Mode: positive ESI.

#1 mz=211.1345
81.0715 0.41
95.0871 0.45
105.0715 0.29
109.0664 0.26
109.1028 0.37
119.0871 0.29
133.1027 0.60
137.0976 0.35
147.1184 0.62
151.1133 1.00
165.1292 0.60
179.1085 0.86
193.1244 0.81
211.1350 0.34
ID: Ion C12H19O3+, likely [M+H]+ of C12H18O3; structure open. Estimated probability 0.81. Eluted at 584 s.
Annotated peaks: 81.0715: C6H9+ | 95.0871: C7H11+ | 105.0715: C8H9+ | 109.0664: C7H9O+ | 109.1028: C8H13+ | 119.0871: C9H11+ (loss of C3H8O3) | 137.0976: C9H13O+ (loss of C3H6O2) | 147.1184: C11H15+ (loss of CH2O2 + H2O) | 151.1133: C10H15O+ (loss of C2H4O2) | 165.1292: C11H17O+ (loss of CH2O2) | 179.1085: C11H15O2+ (loss of CH4O) | 193.1244: C12H17O2+ (loss of H2O) | 211.1350: C12H19O3+ (precursor)

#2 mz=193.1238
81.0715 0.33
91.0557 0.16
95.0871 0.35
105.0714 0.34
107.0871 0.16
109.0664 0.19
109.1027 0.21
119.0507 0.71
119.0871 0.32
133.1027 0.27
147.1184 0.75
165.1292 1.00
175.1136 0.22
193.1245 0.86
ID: The ion is C12H17O2+. Estimated probability 1.00. Eluted at 591 s.
Annotated peaks: 81.0715: C6H9+ | 91.0557: C7H7+ | 95.0871: C7H11+ (loss of C5H6O2) | 105.0714: C8H9+ (loss of C4H8O2) | 107.0871: C8H11+ (loss of C4H6O2) | 109.0664: C7H9O+ (loss of C5H8O) | 109.1027: C8H13+ (loss of C4H4O2) | 119.0507: C8H7O+ (loss of C4H10O) | 119.0871: C9H11+ (loss of C3H6O2) | 147.1184: C11H15+ (loss of CH2O2) | 165.1292: C11H17O+ (loss of CO) | 175.1136: C12H15O+ (loss of H2O) | 193.1245: C12H17O2+ (precursor)

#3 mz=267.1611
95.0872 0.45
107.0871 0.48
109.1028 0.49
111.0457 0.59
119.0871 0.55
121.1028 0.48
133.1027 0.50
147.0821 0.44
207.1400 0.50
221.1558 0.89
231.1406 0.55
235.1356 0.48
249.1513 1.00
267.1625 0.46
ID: The ion is C15H23O4+. Estimated probability 0.99. Eluted at 594 s.
Annotated peaks: 95.0872: C7H11+ | 107.0871: C8H11+ | 109.1028: C8H13+ | 111.0457: C6H7O2+ | 119.0871: C9H11+ | 147.0821: C10H11O+ | 207.1400: C13H19O2+ (loss of C2H4O2) | 221.1558: C14H21O2+ (loss of CH2O2) | 231.1406: C15H19O2+ (loss of 2 H2O) | 235.1356: C14H19O3+ (loss of CH4O) | 249.1513: C15H21O3+ (loss of H2O) | 267.1625: C15H23O4+ (precursor)

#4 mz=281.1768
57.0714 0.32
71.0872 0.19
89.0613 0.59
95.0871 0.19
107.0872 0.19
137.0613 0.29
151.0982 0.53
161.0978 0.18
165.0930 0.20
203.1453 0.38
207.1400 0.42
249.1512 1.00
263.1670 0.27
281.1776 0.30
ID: Ion C16H25O4+, likely [M+H]+ of C16H24O4; structure open. Estimated probability 0.95. Eluted at 583 s.
Annotated peaks: 57.0714: C4H9+ | 71.0872: C5H11+ | 95.0871: C7H11+ | 107.0872: C8H11+ | 137.0613: C8H9O2+ | 151.0982: C6H15O4+ | 161.0978: C11H13O+ | 165.0930: C10H13O2+ | 203.1453: C14H19O+ (loss of C2H6O3) | 207.1400: C13H19O2+ (loss of C3H6O2) | 249.1512: C15H21O3+ (loss of CH4O) | 263.1670: C16H23O3+ (loss of H2O) | 281.1776: C16H25O4+ (precursor)

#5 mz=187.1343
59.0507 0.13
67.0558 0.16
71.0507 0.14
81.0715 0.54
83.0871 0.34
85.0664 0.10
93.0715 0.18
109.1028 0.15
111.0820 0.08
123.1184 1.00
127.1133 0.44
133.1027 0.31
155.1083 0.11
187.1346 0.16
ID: Level 3: related to the [M+H]+ ion of 3-hydroxy-8-undecenoic acid, CCC=CCCCCC(O)CC(=O)O, with -CH2 (-14.0157 Da). Formula C10H18O3, [M+H]+. Most simply one CH2 fewer (demethylated form or lower homolog), position undetermined. Treat the relationship as a lead only. Eluted at 599 s.
Annotated peaks: 59.0507: C3H7O+ | 67.0558: C5H7+ | 71.0507: C4H7O+ | 81.0715: C6H9+ | 83.0871: C6H11+ | 85.0664: C5H9O+ | 93.0715: C7H9+ (loss of C3H10O3) | 109.1028: C8H13+ (loss of C2H6O3) | 123.1184: C9H15+ (loss of CH2O2 + H2O) | 127.1133: C8H15O+ (loss of C2H4O2) | 187.1346: C10H19O3+ (precursor)

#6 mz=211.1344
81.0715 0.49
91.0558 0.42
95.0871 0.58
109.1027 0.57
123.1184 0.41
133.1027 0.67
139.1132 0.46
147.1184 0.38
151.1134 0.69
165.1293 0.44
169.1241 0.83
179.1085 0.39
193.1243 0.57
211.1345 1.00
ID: The ion is C12H19O3+. Estimated probability 1.00. Eluted at 595 s.
Annotated peaks: 81.0715: C6H9+ | 91.0558: C7H7+ | 95.0871: C7H11+ | 109.1027: C8H13+ | 123.1184: C9H15+ (loss of C3H4O3) | 139.1132: C9H15O+ (loss of C3H4O2) | 147.1184: C11H15+ (loss of CH2O2 + H2O) | 151.1134: C10H15O+ (loss of C2H4O2) | 165.1293: C11H17O+ (loss of CH2O2) | 169.1241: C10H17O2+ (loss of C2H2O) | 179.1085: C11H15O2+ (loss of CH4O) | 193.1243: C12H17O2+ (loss of H2O) | 211.1345: C12H19O3+ (precursor)

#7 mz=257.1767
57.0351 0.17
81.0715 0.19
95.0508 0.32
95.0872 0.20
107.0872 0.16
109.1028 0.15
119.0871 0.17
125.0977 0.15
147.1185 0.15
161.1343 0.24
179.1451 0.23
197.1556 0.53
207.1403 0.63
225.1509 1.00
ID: Ion C14H25O4+, likely [M+H]+ of C14H24O4; structure open. Estimated probability 0.97. Eluted at 598 s.
Annotated peaks: 57.0351: C3H5O+ | 81.0715: C6H9+ | 95.0508: C6H7O+ | 95.0872: C7H11+ | 107.0872: C8H11+ | 109.1028: C8H13+ | 119.0871: C9H11+ | 125.0977: C8H13O+ | 147.1185: C11H15+ | 161.1343: C12H17+ (loss of C2H8O4) | 179.1451: C12H19O+ (loss of C2H6O3) | 197.1556: C12H21O2+ (loss of C2H4O2) | 207.1403: C13H19O2+ (loss of CH6O2) | 225.1509: C13H21O3+ (loss of CH4O)

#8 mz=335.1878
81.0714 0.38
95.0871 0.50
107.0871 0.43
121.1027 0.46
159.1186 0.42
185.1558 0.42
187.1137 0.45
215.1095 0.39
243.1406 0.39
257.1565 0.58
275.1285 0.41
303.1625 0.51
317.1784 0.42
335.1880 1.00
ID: The ion is C19H27O5+. Estimated probability 1.00. Eluted at 591 s.
Annotated peaks: 81.0714: C6H9+ | 95.0871: C7H11+ | 107.0871: C8H11+ | 159.1186: C12H15+ | 185.1558: C11H21O2+ | 187.1137: C13H15O+ | 215.1095: C14H15O2+ | 243.1406: C16H19O2+ (loss of C3H8O3) | 257.1565: C17H21O2+ (loss of C2H6O3) | 303.1625: C18H23O4+ (loss of CH4O) | 317.1784: C19H25O4+ (loss of H2O) | 335.1880: C19H27O5+ (precursor)

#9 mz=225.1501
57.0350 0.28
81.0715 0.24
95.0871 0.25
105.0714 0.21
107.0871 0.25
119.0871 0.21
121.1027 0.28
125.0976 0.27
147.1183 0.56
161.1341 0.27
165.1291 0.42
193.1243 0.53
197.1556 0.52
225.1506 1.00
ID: The ion is C13H21O3+. Estimated probability 1.00. Eluted at 585 s.
Structure candidates for C13H20O3 [M+H]+, most likely first: Methyl jasmonate, CCC=CCC1C(=O)CCC1CC(=O)OC, p=0.19 | none of these, p=0.81
Annotated peaks: 57.0350: C3H5O+ | 81.0715: C6H9+ | 95.0871: C7H11+ | 105.0714: C8H9+ | 107.0871: C8H11+ | 119.0871: C9H11+ | 125.0976: C8H13O+ | 147.1183: C11H15+ (loss of C2H6O3) | 161.1341: C12H17+ (loss of CH2O2 + H2O) | 165.1291: C11H17O+ (loss of C2H4O2) | 193.1243: C12H17O2+ (loss of CH4O) | 197.1556: C12H21O2+ (loss of CO) | 225.1506: C13H21O3+ (precursor)

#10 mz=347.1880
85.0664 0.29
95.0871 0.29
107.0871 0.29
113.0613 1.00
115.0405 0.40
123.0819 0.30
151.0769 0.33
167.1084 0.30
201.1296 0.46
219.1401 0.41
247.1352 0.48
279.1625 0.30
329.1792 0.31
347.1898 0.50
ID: The ion is C20H27O5+. Estimated probability 1.00. Eluted at 584 s.
Annotated peaks: 85.0664: C5H9O+ | 95.0871: C7H11+ | 107.0871: C8H11+ | 113.0613: C6H9O2+ | 115.0405: C5H7O3+ | 151.0769: C9H11O2+ | 167.1084: C10H15O2+ | 201.1296: C14H17O+ | 219.1401: C14H19O2+ | 247.1352: C15H19O3+ | 279.1625: C16H23O4+ (loss of C4H4O) | 329.1792: C20H25O4+ (loss of H2O) | 347.1898: C20H27O5+ (precursor)

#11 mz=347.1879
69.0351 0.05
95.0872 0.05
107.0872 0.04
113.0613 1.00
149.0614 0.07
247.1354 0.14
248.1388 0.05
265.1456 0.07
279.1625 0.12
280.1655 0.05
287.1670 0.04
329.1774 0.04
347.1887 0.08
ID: The ion is C20H27O5+. Estimated probability 1.00. Eluted at 597 s.
Annotated peaks: 69.0351: C4H5O+ | 95.0872: C7H11+ | 107.0872: C8H11+ | 113.0613: C6H9O2+ | 149.0614: C9H9O2+ | 247.1354: C15H19O3+ | 265.1456: C15H21O4+ (loss of C5H6O) | 279.1625: C16H23O4+ (loss of C4H4O) | 287.1670: C18H23O3+ (loss of C2H4O2) | 329.1774: C20H25O4+ (loss of H2O) | 347.1887: C20H27O5+ (precursor)

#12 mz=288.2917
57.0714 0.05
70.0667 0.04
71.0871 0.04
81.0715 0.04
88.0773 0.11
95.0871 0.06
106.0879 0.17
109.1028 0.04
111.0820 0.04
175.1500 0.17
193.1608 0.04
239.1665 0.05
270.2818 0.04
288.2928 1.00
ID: The ion is C17H38NO2+. Estimated probability 0.93. Eluted at 592 s.
Structure candidates for C17H34O2 [M+NH4]+, most likely first: Methyl hexadecanoate, CCCCCCCCCCCCCCCC(=O)OC, p=0.24 | FA 17:0, CCCCCCCCCCCCCCCCC(=O)O, p=0.06 | none of these, p=0.70
Annotated peaks: 57.0714: C4H9+ | 70.0667: C4H8N+ | 71.0871: C5H11+ | 81.0715: C6H9+ | 88.0773: C4H10NO+ | 95.0871: C7H11+ | 106.0879: C4H12NO2+ | 109.1028: C8H13+ | 111.0820: C7H11O+ | 270.2818: C17H36NO+ (loss of H2O) | 288.2928: C17H38NO2+ (precursor)

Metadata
Listed for the study as a whole: Synechococcus, environmental samples
MS platform: Q Exactive
Material: marine DOM
Method: Pos mode, MS2
Project: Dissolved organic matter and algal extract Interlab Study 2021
Keywords: Marine water, Phytoplankton
Accession: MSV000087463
